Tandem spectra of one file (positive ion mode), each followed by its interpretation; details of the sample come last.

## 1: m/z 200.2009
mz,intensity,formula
200.2008,100,C12H26NO+ precursor
140.1433,33,C9H18N+ (C3H8O lost)
Result: Ion C12H26NO+, likely [M+H]+ of C12H25NO; structure open. Confidence 0.76. It comes off at 17.1 min. Collision energy 21.

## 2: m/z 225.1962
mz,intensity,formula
225.1961,100,C13H25N2O+ precursor
143.1183,1,C7H15N2O+ (*NC(=O)NC1CCCCC1)
102.1277,7,C6H16N+ (C7H9NO lost)
100.1121,7,C6H14N+ (*NC1CCCCC1)
88.1120,1,C5H14N+ (C8H11NO lost)
Result: [M+H]+ of C13H24N2O: Dicyclohexylurea, O=C(NC1CCCCC1)NC1CCCCC1. Confidence 0.92. It comes off at 17.2 min. Collision energy 21.
Possible structures for C13H24N2O [M+H]+ (probability): Dicyclohexylurea, O=C(NC1CCCCC1)NC1CCCCC1 0.92; other 0.08

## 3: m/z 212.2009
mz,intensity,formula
212.2008,100,C13H26NO+ precursor
170.1539,3,C10H20NO+ (C3H6 lost)
152.1435,8,C10H18N+ (C3H8O lost)
145.1151,1,
140.1433,4,C9H18N+ (C4H8O lost)
112.1120,3,C7H14N+ (C6H12O lost)
100.1120,2,C6H14N+ (C7H12O lost)
97.0554,1,
86.0964,2,C5H12N+ (C8H14O lost)
84.0808,1,C5H10N+ (C8H16O lost)
72.0808,3,C4H10N+ (C9H16O lost)
70.0651,2,C4H8N+ (C9H18O lost)
Result: Composition C13H26NO+; not identified further. Confidence 0.99. It comes off at 17.0 min. Collision energy 21.

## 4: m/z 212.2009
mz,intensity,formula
212.2009,100,C13H26NO+ precursor
202.0683,1,
177.1417,1,
170.1542,3,C10H20NO+ (C3H6 lost)
152.1432,8,C10H18N+ (C3H8O lost)
140.1433,4,C9H18N+ (C4H8O lost)
112.1163,1,
112.1121,5,C7H14N+ (C6H12O lost)
100.1120,1,C6H14N+ (C7H12O lost)
96.1291,1,
86.0965,3,C5H12N+ (C8H14O lost)
72.0808,2,C4H10N+ (C9H16O lost)
70.0652,3,C4H8N+ (C9H18O lost)
58.0651,1,C3H8N+ (C10H18O lost)
Result: Composition C13H26NO+; not identified further. Confidence 0.99. It comes off at 17.2 min. Collision energy 21.

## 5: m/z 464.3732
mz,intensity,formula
464.3737,8,C28H50NO4+ precursor
74.0964,100,C4H12N+
Result: Ion formula probably C28H50NO4+. Confidence 0.78. It comes off at 17.1 min. Collision energy 21.

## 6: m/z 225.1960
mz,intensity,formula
209.9247,36,
193.8105,39,
184.1699,61,C11H22NO+ (C2H3N lost)
166.1591,57,C11H20N+ (C2H5NO lost)
154.1591,100,C10H20N+ (C3H5NO lost)
139.9018,33,
126.1278,82,C8H16N+ (C5H9NO lost)
103.1310,39,
102.1277,65,C6H16N+ (C7H9NO lost)
86.0966,87,C5H12N+ (C8H13NO lost)
Result: Ion formula probably C13H25N2O+. Confidence 0.76. It comes off at 17.0 min. Collision energy 21.

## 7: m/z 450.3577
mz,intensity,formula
450.3568,12,C27H48NO4+ precursor
391.2845,4,C24H39O4+ (C3H9N lost)
149.0231,4,C8H5O3+
60.0808,100,C3H10N+
Result: Composition C27H48NO4+; not identified further. Confidence 0.97. It comes off at 17.1 min. Collision energy 21.

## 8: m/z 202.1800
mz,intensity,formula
202.1803,95,C11H24NO2+ precursor
200.0629,21,
184.1697,34,C11H22NO+ (H2O lost)
170.1541,100,C10H20NO+ (CH4O lost)
112.1125,21,C7H14N+ (C4H10O2 lost)
92.9397,15,
Result: Ion C11H24NO2+, likely [M+H]+ of C11H23NO2; structure open. Confidence 0.96. It comes off at 17.1 min. Collision energy 21.
Possible structures for C11H23NO2 [M+H]+ (probability): 11-aminoundecanoicacid, NCCCCCCCCCCC(=O)O 0.11; other 0.89

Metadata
Species: Homo sapiens; human cytomegalovirus
Mass spectrometer: Thermo Orbitrap Exploris 240
Strain: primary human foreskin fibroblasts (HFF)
Time: 72 hours post infection
Method: positive mode, reversed phase C18
Material: cultured primary fibroblast cells
Treatment: HCMV infection with vehicle (water)
Sample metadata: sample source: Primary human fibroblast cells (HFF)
Project: Measuring PC lipids in HCMV infected fibroblasts treated with phosphonoacetic acid (PAA).
